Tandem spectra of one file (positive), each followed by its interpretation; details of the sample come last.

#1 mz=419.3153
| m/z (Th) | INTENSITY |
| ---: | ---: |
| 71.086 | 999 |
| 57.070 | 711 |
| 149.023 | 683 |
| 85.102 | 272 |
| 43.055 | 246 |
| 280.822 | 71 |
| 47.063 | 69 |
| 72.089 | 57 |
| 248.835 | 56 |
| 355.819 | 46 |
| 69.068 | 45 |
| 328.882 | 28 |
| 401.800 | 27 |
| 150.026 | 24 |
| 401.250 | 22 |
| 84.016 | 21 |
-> Putatively Bis(3,5,5-trimethylhexyl) phthalate (C26H42O4, [M+H]+): O=C(OCCC(C)CC(C)(C)C)c1ccccc1C(=O)OCCC(C)CC(C)(C)C The isomer Diisononyl phthalate (CC(C)CCCCCCOC(=O)c1ccccc1C(=O)OCCCCCCC(C)C) fits about as well.
Peaks:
- 149.023 = C8H5O3+
- 85.102 = C6H13+
- 71.086 = C5H11+
- 57.070 = C4H9+
- 43.055 = C3H7+

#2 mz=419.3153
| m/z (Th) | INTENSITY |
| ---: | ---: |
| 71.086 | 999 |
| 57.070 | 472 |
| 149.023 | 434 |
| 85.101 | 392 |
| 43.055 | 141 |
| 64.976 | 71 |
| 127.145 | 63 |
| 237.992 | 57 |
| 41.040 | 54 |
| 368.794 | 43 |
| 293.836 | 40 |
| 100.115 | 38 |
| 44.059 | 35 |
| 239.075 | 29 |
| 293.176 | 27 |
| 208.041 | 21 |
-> [M+H]+ of Bis(3,5,5-trimethylhexyl) phthalate (C26H42O4); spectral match. CC(CCOC(=O)c1ccccc1C(=O)OCCC(C)CC(C)(C)C)CC(C)(C)C Ambiguous: Diisononyl phthalate (CC(C)CCCCCCOC(=O)c1ccccc1C(=O)OCCCCCCC(C)C) fits too.
Peaks:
- 149.023 = C8H5O3+
- 85.101 = C6H13+
- 71.086 = C5H11+
- 57.070 = C4H9+
- 43.055 = C3H7+

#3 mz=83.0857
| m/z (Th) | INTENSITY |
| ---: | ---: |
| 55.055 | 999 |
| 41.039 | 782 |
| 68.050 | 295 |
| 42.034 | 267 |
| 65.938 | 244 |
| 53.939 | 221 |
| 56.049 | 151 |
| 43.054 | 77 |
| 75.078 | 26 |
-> Ion formula C6H11+; adduct and structure open.
Peaks:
- 55.055 = C4H7+ (C2H4 lost)
- 43.054 = C3H7+ (C3H4 lost)
- 41.039 = C3H5+ (C3H6 lost)

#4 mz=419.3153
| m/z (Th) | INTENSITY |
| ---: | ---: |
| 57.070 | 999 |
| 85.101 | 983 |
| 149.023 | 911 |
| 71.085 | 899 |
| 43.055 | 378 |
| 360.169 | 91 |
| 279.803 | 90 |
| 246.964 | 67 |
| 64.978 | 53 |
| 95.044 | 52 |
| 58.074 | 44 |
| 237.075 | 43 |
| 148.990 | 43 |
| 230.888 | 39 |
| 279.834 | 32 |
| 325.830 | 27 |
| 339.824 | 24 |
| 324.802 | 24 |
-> [M+H]+, C26H42O4, CC(CCOC(=O)c1ccccc1C(=O)OCCC(C)CC(C)(C)C)CC(C)(C)C, Bis(3,5,5-trimethylhexyl) phthalate [level 2] Could also be Maxacalcitol (C=C1C(=CC=C2CCCC3(C)C2CCC3C(C)OCCC(C)(C)O)CC(O)CC1O).
Peaks:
- 149.023 = C8H5O3+
- 85.101 = C6H13+
- 71.085 = C5H11+
- 57.070 = C4H9+
- 43.055 = C3H7+

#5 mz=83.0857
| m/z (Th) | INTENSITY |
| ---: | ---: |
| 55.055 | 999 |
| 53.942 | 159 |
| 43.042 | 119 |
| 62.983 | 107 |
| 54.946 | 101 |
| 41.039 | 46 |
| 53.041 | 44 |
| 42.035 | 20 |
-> Ion formula C6H11+; adduct and structure open.
Peaks:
- 55.055 = C4H7+ (C2H4 lost)
- 41.039 = C3H5+ (C3H6 lost)

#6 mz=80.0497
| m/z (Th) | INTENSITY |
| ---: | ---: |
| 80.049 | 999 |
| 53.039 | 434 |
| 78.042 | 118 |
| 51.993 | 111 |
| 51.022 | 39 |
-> Ion formula C5H6N+; adduct and structure open.
Peaks:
- 53.039 = C4H5+ (HCN lost)
- 51.022 = C4H3+ (CH3N lost)

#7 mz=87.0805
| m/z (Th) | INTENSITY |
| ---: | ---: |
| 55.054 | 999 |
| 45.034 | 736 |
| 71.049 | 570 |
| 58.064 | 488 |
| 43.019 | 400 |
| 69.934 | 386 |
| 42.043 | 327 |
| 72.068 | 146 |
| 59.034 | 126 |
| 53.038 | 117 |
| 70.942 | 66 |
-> Likely formula C5H10O ([M+H]+, ion C5H11O+). Class: Organooxygen compounds.
Peaks:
- 71.049 = C4H7O+ (CH4 lost)
- 55.054 = C4H7+ (CH4O lost)
- 53.038 = C4H5+ (CH6O lost)
- 45.034 = C2H5O+ (C3H6 lost)
Ranked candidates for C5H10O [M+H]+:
- 2-Pentanone, CCCC(C)=O (0.22)
- not listed (0.78)

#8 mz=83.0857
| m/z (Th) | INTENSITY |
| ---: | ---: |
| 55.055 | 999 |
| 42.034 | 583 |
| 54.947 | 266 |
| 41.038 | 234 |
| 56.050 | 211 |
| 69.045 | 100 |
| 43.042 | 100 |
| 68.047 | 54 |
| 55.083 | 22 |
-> Ion formula C6H11+; adduct and structure open.
Peaks:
- 55.055 = C4H7+ (C2H4 lost)
- 41.038 = C3H5+ (C3H6 lost)

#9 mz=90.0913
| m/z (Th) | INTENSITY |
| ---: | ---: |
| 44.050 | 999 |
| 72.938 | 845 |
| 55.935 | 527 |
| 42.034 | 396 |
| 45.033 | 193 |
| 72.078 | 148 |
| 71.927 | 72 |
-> Likely formula C4H11NO ([M+H]+, ion C4H12NO+). Class: Organonitrogen compounds.
Peaks:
- 45.033 = C2H5O+ (C2H7N lost)
- 44.050 = C2H6N+ (C2H6O lost)
- 42.034 = C2H4N+ (C2H8O lost)
Ranked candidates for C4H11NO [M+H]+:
- 2-(ethylamino)ethanol, CCNCCO (0.34)
- Dimethylethanolamine, CN(C)CCO (0.19)
- not listed (0.47)

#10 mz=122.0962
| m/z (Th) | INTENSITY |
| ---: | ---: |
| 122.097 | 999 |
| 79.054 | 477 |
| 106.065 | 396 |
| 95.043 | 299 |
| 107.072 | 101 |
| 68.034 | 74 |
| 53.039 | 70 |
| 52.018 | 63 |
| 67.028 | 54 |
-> Likely formula C8H11N ([M+H]+, ion C8H12N+).
Peaks:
- 122.097 = C8H12N+ (precursor)
- 107.072 = C7H9N+•
- 106.065 = C7H8N+ (CH4 lost)
- 79.054 = C6H7+ (C2H5N lost)
- 53.039 = C4H5+ (C4H7N lost)
- 52.018 = C3H2N+ (C5H10 lost)
Ranked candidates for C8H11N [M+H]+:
- 2,4,6-Trimethylpyridine, Cc1cc(C)nc(C)c1 (0.19)
- 3,5-Xylidine, Cc1cc(C)cc(N)c1 (0.07)
- 2,6-Xylidine, Cc1cccc(C)c1N (0.05)
- 2,3,6-trimethylpyridine, Cc1ccc(C)c(C)n1 (0.03)
- 2,3-Xylidine, Cc1cccc(N)c1C (0.03)
- not listed (0.63)

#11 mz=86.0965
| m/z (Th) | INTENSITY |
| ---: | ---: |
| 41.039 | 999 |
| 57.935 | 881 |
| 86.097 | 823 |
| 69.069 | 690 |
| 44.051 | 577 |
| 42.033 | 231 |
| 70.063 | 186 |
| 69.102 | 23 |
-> Likely formula C5H11N ([M+H]+, ion C5H12N+).
Peaks:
- 86.097 = C5H12N+ (precursor)
- 69.069 = C5H9+ (NH3 lost)
- 42.033 = C2H4N+ (C3H8 lost)
- 41.039 = C3H5+ (C2H7N lost)
Ranked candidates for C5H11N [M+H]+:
- Piperidine, C1CCNCC1 (0.21)
- Cyclopentylamine, NC1CCCC1 (0.10)
- not listed (0.69)

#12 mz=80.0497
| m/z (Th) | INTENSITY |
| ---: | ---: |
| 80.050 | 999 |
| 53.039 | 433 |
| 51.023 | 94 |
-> Ion formula C5H6N+; adduct and structure open.
Peaks:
- 80.050 = C5H6N+ (precursor)
- 53.039 = C4H5+ (HCN lost)
- 51.023 = C4H3+ (CH3N lost)

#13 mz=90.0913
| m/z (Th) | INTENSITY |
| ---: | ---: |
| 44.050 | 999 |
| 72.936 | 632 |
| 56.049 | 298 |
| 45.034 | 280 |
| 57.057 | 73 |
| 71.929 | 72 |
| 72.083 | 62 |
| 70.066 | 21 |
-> Likely formula C4H11NO ([M+H]+, ion C4H12NO+).
Peaks:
- 56.049 = C3H6N+ (CH6O lost)
- 45.034 = C2H5O+ (C2H7N lost)
- 44.050 = C2H6N+ (C2H6O lost)
Ranked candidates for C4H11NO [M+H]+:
- 2-(ethylamino)ethanol, CCNCCO (0.34)
- Dimethylethanolamine, CN(C)CCO (0.19)
- not listed (0.47)

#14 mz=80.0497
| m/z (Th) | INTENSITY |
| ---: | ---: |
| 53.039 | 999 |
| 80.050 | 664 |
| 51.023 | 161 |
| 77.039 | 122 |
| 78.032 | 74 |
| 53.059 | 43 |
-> Ion formula C5H6N+; adduct and structure open.
Peaks:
- 80.050 = C5H6N+ (precursor)
- 53.039 = C4H5+ (HCN lost)
- 51.023 = C4H3+ (CH3N lost)

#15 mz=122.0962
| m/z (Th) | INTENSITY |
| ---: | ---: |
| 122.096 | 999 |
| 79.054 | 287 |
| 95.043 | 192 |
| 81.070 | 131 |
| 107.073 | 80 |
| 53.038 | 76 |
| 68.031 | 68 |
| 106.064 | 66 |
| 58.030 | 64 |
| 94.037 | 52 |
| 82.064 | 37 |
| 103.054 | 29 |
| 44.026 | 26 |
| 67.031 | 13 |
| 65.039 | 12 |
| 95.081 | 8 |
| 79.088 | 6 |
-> Ion formula C8H12N+; adduct and structure open. Class: Pyridines and derivatives.
Peaks:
- 122.096 = C8H12N+ (precursor)
- 107.073 = C7H9N+•
- 106.064 = C7H8N+ (CH4 lost)
- 81.070 = C6H9+ (C2H3N lost)
- 79.054 = C6H7+ (C2H5N lost)
- 65.039 = C5H5+ (C3H7N lost)
- 53.038 = C4H5+ (C4H7N lost)

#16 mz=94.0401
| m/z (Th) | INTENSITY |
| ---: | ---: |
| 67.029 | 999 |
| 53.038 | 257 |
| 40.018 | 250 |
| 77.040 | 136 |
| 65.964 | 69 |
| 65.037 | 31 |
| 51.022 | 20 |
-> Likely formula C4H3N3 ([M+H]+, ion C4H4N3+).
Peaks:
- 67.029 = C3H3N2+ (HCN lost)
- 40.018 = C2H2N+ (C2H2N2 lost)
Ranked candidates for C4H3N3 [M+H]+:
- 2-(aminomethylidene)propanedinitrile, N#CC(C#N)=CN (0.08)
- 1H-imidazole-5-carbonitrile, N#Cc1cnc[nH]1 (0.06)
- not listed (0.86)

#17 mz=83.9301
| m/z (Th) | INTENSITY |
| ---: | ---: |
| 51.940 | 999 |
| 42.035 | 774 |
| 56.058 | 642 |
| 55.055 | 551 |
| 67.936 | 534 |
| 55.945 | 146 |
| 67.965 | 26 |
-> No confident match or formula.

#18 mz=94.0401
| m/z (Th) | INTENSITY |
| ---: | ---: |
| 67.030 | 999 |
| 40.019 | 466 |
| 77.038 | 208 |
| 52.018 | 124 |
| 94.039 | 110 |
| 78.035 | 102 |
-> Likely formula C4H3N3 ([M+H]+, ion C4H4N3+).
Peaks:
- 94.039 = C4H4N3+ (precursor)
- 67.030 = C3H3N2+ (HCN lost)
- 52.018 = C3H2N+ (CH2N2 lost)
- 40.019 = C2H2N+ (C2H2N2 lost)
Ranked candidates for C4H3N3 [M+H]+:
- 1H-imidazole-5-carbonitrile, N#Cc1cnc[nH]1 (0.08)
- 2-(aminomethylidene)propanedinitrile, N#CC(C#N)=CN (0.07)
- not listed (0.85)

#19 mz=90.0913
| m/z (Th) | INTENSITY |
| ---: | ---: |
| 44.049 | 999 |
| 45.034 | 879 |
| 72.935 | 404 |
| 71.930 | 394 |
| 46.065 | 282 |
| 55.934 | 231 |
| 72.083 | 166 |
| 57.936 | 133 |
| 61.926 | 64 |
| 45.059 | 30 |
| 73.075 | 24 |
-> Likely formula C4H11NO ([M+H]+, ion C4H12NO+). Class: Organonitrogen compounds.
Peaks:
- 46.065 = C2H8N+ (C2H4O lost)
- 45.034 = C2H5O+ (C2H7N lost)
- 44.049 = C2H6N+ (C2H6O lost)
Ranked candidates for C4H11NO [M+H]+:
- 2-(ethylamino)ethanol, CCNCCO (0.34)
- Dimethylethanolamine, CN(C)CCO (0.19)
- not listed (0.47)

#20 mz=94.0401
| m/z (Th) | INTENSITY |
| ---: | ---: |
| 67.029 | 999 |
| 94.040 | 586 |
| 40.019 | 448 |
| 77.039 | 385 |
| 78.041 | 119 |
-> Likely formula C4H3N3 ([M+H]+, ion C4H4N3+).
Peaks:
- 94.040 = C4H4N3+ (precursor)
- 67.029 = C3H3N2+ (HCN lost)
- 40.019 = C2H2N+ (C2H2N2 lost)
Ranked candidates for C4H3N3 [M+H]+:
- 1H-imidazole-5-carbonitrile, N#Cc1cnc[nH]1 (0.08)
- 2-(aminomethylidene)propanedinitrile, N#CC(C#N)=CN (0.07)
- not listed (0.85)

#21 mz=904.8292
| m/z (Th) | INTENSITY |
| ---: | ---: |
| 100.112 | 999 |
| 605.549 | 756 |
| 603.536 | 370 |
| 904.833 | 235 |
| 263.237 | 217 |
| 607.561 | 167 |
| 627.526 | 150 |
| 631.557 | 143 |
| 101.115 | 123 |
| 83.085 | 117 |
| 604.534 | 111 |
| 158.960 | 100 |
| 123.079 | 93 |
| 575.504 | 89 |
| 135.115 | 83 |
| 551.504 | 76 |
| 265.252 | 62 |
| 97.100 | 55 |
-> Level 4: C57H110NO6+.
Peaks:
- 904.833 = C57H110NO6+ (precursor)
- 605.549 = C39H73O4+
- 575.504 = C37H67O4+
- 265.252 = C18H33O+
- 263.237 = C18H31O+
- 100.112 = C6H14N+
- 83.085 = C6H11+

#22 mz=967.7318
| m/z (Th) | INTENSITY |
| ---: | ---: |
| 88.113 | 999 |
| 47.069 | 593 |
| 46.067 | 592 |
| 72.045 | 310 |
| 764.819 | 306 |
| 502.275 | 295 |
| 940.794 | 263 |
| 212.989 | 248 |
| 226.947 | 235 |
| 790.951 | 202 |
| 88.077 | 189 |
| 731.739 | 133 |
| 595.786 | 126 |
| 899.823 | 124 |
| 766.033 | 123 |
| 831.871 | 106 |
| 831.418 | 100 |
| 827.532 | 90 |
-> No annotation.

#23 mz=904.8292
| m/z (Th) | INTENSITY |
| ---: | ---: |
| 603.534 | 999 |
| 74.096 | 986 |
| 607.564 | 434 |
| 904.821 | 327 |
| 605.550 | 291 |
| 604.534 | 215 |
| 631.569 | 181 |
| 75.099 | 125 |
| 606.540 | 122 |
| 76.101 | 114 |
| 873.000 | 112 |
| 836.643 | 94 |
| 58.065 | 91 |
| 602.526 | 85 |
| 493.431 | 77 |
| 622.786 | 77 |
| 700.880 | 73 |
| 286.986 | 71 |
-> The ion is best explained as C57H110NO6+.
Peaks:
- 904.821 = C57H110NO6+ (precursor)
- 607.564 = C39H75O4+
- 605.550 = C39H73O4+
- 603.534 = C39H71O4+
- 74.096 = C4H12N+
- 58.065 = C3H8N+

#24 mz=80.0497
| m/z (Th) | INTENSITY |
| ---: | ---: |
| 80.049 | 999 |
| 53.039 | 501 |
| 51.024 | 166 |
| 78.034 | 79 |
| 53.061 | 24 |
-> Ion formula C5H6N+; adduct and structure open. Class: Pyridines and derivatives.
Peaks:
- 80.049 = C5H6N+ (precursor)
- 53.039 = C4H5+ (HCN lost)

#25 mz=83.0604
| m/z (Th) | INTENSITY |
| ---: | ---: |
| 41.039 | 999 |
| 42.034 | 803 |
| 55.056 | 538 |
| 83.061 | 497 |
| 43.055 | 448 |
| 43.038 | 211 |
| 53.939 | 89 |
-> Ion formula C4H7N2+; adduct and structure open.
Peaks:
- 83.061 = C4H7N2+ (precursor)
- 43.055 = C3H7+ (CN2 lost)
- 42.034 = C2H4N+ (C2H3N lost)
- 41.039 = C3H5+ (CH2N2 lost)

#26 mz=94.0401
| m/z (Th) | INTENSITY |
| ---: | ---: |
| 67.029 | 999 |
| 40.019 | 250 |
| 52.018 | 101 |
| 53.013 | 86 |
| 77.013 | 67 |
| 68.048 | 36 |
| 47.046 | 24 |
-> Likely formula C4H3N3 ([M+H]+, ion C4H4N3+).
Peaks:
- 77.013 = C4HN2+ (NH3 lost)
- 67.029 = C3H3N2+ (HCN lost)
- 53.013 = C2HN2+ (C2H3N lost)
- 52.018 = C3H2N+ (CH2N2 lost)
- 40.019 = C2H2N+ (C2H2N2 lost)
Ranked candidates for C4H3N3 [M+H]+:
- 1H-imidazole-5-carbonitrile, N#Cc1cnc[nH]1 (0.08)
- 2-(aminomethylidene)propanedinitrile, N#CC(C#N)=CN (0.07)
- not listed (0.85)

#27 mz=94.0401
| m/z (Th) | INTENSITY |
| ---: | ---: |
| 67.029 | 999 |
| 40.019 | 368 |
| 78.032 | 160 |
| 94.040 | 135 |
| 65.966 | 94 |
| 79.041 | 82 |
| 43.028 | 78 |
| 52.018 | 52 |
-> Likely formula C4H3N3 ([M+H]+, ion C4H4N3+).
Peaks:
- 94.040 = C4H4N3+ (precursor)
- 67.029 = C3H3N2+ (HCN lost)
- 52.018 = C3H2N+ (CH2N2 lost)
- 40.019 = C2H2N+ (C2H2N2 lost)
Ranked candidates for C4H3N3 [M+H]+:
- 1H-imidazole-5-carbonitrile, N#Cc1cnc[nH]1 (0.08)
- 2-(aminomethylidene)propanedinitrile, N#CC(C#N)=CN (0.07)
- not listed (0.85)

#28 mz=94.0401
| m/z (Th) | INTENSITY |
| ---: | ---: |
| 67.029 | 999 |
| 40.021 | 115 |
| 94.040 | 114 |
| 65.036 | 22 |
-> Ion formula C4H4N3+; adduct and structure open.
Peaks:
- 94.040 = C4H4N3+ (precursor)
- 67.029 = C3H3N2+ (HCN lost)

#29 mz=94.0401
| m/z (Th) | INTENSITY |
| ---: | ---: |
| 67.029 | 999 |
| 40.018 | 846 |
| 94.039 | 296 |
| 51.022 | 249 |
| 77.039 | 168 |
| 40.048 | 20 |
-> Likely formula C4H3N3 ([M+H]+, ion C4H4N3+).
Peaks:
- 94.039 = C4H4N3+ (precursor)
- 67.029 = C3H3N2+ (HCN lost)
- 40.018 = C2H2N+ (C2H2N2 lost)
Ranked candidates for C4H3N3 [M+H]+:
- 2-(cyanomethylideneamino)acetonitrile, N#CC=NCC#N (0.08)
- 1H-imidazole-5-carbonitrile, N#Cc1cnc[nH]1 (0.04)
- 2-(aminomethylidene)propanedinitrile, N#CC(C#N)=CN (0.03)
- not listed (0.85)

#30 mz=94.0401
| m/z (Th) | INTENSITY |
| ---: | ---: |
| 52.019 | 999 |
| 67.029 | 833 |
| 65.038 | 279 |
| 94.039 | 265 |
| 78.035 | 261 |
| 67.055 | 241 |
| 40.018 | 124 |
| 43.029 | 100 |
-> Likely formula C4H3N3 ([M+H]+, ion C4H4N3+).
Peaks:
- 94.039 = C4H4N3+ (precursor)
- 67.029 = C3H3N2+ (HCN lost)
- 52.019 = C3H2N+ (CH2N2 lost)
- 40.018 = C2H2N+ (C2H2N2 lost)
Ranked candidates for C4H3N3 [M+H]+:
- 1H-imidazole-5-carbonitrile, N#Cc1cnc[nH]1 (0.08)
- 2-(aminomethylidene)propanedinitrile, N#CC(C#N)=CN (0.07)
- not listed (0.85)

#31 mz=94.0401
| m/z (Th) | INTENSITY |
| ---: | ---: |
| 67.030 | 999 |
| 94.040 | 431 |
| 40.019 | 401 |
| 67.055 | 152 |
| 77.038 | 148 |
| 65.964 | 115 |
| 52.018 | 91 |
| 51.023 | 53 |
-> Likely formula C4H3N3 ([M+H]+, ion C4H4N3+).
Peaks:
- 94.040 = C4H4N3+ (precursor)
- 67.030 = C3H3N2+ (HCN lost)
- 52.018 = C3H2N+ (CH2N2 lost)
Ranked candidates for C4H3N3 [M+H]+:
- 2-(aminomethylidene)propanedinitrile, N#CC(C#N)=CN (0.08)
- 1H-imidazole-5-carbonitrile, N#Cc1cnc[nH]1 (0.06)
- not listed (0.86)

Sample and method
Organism: Homo sapiens
Mass spectrometer: 6545 Q-TOF LC/MS
Dataset: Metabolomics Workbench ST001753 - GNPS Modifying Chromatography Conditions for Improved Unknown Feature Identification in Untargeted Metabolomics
